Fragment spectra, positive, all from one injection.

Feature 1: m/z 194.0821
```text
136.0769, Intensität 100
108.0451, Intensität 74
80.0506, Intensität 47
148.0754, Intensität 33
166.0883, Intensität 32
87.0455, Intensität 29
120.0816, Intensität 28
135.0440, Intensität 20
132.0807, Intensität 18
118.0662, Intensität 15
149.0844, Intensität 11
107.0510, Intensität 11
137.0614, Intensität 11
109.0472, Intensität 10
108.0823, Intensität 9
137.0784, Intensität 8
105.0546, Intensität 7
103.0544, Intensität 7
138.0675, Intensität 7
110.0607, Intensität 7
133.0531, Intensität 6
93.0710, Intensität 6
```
Peaks explained: 136.0769 C8H10NO+, 108.0451 C6H6NO+. The ion is C10H12NO3+. Eluted at 2.4 min.

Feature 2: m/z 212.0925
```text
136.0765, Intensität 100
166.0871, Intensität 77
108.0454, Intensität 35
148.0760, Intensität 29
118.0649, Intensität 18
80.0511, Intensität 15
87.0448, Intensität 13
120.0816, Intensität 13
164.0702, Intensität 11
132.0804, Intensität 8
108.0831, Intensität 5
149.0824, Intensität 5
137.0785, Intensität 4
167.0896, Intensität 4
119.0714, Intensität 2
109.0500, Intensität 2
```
Ion C10H14NO4+, likely [M+H]+ of C10H13NO4; structure open. Eluted at 2.4 min.
Ranked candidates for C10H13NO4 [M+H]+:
  4-[2-formyl-5-(hydroxymethyl)pyrrol-1-yl]butanoic acid, O=Cc1ccc(CO)n1CCCC(=O)O 0.33
  2-[2-formyl-5-(hydroxymethyl)pyrrol-1-yl]butanoic acid, CCC(C(=O)O)n1c(C=O)ccc1CO 0.04
  something else 0.63

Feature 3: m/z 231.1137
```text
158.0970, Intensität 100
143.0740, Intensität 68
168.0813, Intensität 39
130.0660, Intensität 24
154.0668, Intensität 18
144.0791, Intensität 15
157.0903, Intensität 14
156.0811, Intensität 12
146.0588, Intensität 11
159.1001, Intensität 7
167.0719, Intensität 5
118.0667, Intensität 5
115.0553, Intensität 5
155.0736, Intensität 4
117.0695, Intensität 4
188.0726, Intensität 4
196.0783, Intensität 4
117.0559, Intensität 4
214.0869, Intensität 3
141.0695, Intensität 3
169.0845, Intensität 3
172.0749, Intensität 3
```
Tetrahydroharman-3-carboxylic acid, C13H14N2O2, [M+H]+, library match (level 2). SMILES OC(=O)C1Cc2c([nH]c3ccccc23)C(C)N1. Eluted at 2.6 min.

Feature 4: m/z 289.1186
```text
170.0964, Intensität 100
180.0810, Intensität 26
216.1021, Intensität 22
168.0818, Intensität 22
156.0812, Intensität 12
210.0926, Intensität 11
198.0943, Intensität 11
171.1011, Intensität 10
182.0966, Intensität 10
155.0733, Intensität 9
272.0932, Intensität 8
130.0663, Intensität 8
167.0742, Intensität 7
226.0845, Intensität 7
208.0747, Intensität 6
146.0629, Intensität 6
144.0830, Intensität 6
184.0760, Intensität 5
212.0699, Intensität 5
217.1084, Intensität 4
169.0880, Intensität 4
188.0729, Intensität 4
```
Ion C15H17N2O4+, likely [M+H]+ of C15H16N2O4; structure open. Eluted at 2.7 min.
Ranked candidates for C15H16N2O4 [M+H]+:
  O=C(O)CCC1NC(C(=O)O)Cc2c1[nH]c1ccccc21 0.49
  O=C(O)CCC1(C(=O)O)NCCc2c1[nH]c1ccccc21 0.09
  something else 0.42

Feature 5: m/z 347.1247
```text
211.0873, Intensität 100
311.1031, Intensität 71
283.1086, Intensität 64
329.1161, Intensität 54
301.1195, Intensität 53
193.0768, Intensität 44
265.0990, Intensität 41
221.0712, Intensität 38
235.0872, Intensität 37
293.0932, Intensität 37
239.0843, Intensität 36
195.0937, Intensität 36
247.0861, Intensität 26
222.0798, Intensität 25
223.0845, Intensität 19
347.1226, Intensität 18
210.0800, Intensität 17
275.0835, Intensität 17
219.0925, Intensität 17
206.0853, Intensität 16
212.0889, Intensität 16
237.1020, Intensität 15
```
Ion C17H19N2O6+, likely [M+H]+ of C17H18N2O6; structure open. Eluted at 2.7 min.
Ranked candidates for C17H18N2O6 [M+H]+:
  O=C(O)c1cc2c([nH]c3ccccc32)c(C(O)CC(O)C(O)CO)n1 (in silico) 0.14
  something else 0.86

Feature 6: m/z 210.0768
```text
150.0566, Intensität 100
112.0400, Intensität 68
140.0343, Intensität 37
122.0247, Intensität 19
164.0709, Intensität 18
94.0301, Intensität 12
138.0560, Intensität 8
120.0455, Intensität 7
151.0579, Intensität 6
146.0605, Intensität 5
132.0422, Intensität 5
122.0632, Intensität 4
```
Fragment formulas: 150.0566 C8H8NO2+, 140.0343 C6H6NO3+, 122.0247 C6H4NO2+, 112.0400 C5H6NO2+. Ion C10H12NO4+, likely [M+H]+ of C10H11NO4; structure open. Eluted at 2.8 min.

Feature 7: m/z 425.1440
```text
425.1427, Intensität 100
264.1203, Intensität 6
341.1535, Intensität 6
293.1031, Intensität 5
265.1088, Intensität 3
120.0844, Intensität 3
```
Not annotated. Eluted at 2.9 min.

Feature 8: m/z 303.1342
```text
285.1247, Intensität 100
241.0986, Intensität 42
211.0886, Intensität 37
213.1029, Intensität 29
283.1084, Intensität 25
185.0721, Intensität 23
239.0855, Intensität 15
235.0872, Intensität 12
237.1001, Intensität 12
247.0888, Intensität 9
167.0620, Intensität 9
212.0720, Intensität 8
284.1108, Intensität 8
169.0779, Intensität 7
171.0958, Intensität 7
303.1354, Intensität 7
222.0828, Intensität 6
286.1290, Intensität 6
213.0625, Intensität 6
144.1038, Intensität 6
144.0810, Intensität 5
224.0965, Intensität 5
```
Ion C16H19N2O4+, likely [M+H]+ of C16H18N2O4; structure open. Eluted at 3.2 min.

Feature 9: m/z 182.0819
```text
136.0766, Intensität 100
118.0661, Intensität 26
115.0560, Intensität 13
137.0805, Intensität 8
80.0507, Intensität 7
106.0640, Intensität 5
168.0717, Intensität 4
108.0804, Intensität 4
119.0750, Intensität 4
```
Fragment formulas: 136.0766 C8H10NO+, 118.0661 C8H8N+, 80.0507 C5H6N+. Ion C9H12NO3+, likely [M+H]+ of C9H11NO3; structure open. Eluted at 3.4 min.
Ranked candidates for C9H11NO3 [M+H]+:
  N-phenylserine, O=C(O)C(CO)Nc1ccccc1 0.05
  3-oxo-1,2,3a,4,7,7a-hexahydroisoindole-1-carboxylic acid, O=C1NC(C(=O)O)C2CC=CCC12 0.05
  4-hydroxy-4,5,6,7-tetrahydro-1H-indole-6-carboxylic acid, O=C(O)C1Cc2[nH]ccc2C(O)C1 0.04
  something else 0.86

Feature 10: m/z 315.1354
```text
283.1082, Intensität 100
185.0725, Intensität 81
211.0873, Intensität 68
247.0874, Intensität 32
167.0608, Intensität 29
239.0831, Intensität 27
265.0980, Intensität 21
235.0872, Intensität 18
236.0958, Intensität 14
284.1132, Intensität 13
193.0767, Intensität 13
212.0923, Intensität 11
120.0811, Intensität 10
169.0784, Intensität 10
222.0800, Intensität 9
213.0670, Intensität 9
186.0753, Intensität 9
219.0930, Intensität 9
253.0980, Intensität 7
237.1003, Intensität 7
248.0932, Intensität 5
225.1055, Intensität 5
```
Fragment formulas: 283.1082 C16H15N2O3+, 247.0874 C16H11N2O+, 239.0831 C14H11N2O2+, 211.0873 C13H11N2O+, 185.0725 C11H9N2O+, 167.0608 C11H7N2+. Ion C17H19N2O4+, likely [M+H]+ of C17H18N2O4; structure open. Eluted at 3.7 min.
Ranked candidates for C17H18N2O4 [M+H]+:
  COC(CC(=O)c1nccc2c1[nH]c1ccccc12)C(O)CO (in silico) 0.13
  something else 0.87

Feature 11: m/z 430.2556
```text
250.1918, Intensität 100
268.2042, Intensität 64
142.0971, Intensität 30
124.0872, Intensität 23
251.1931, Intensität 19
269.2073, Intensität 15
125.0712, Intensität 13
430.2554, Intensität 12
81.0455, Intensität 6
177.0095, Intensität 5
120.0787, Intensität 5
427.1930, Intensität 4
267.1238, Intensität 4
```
Fragments: 268.2042 C14H26N3O2+, 250.1918 C14H24N3O+, 142.0971 C6H12N3O+, 124.0872 C6H10N3+. Ion C20H36N3O7+, likely [M+H]+ of C20H35N3O7; structure open. Class: Fatty Acyls. Eluted at 3.7 min.
Ranked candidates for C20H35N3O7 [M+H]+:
  CCCCCCCC(=O)NC(COC1OC(CO)C(O)C(O)C1O)Cc1cnc[nH]1 (in silico) 0.22
  something else 0.78

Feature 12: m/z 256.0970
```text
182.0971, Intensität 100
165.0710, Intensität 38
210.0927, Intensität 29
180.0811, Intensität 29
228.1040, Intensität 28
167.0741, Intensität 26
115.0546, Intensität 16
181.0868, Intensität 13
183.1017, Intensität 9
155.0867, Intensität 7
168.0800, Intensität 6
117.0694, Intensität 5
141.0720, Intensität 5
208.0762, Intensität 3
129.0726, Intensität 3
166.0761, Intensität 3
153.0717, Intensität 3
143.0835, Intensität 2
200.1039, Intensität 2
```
Assigned ions: 210.0927 C14H12NO+, 182.0971 C13H12N+, 180.0811 C13H10N+, 165.0710 C13H9+. Ion C15H14NO3+, likely [M+H]+ of C15H13NO3; structure open. Eluted at 4.4 min.
Ranked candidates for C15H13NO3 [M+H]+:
  O=Cc1ccc2n1C(Cc1ccccc1)C(=O)OC2 0.56
  O=C(O)Cc1cc2c([nH]1)C(=O)c1ccccc1CC2 0.04
  something else 0.40

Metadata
Source given for the study: food metagenome
Acquired on: maXis
Study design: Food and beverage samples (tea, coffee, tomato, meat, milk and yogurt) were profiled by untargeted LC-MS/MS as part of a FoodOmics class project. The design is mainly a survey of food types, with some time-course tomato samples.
Sample metadata: extract: ethanol; method: C18 reversed-phase UHPLC, maXis Impact, positive mode; material: tomato
Data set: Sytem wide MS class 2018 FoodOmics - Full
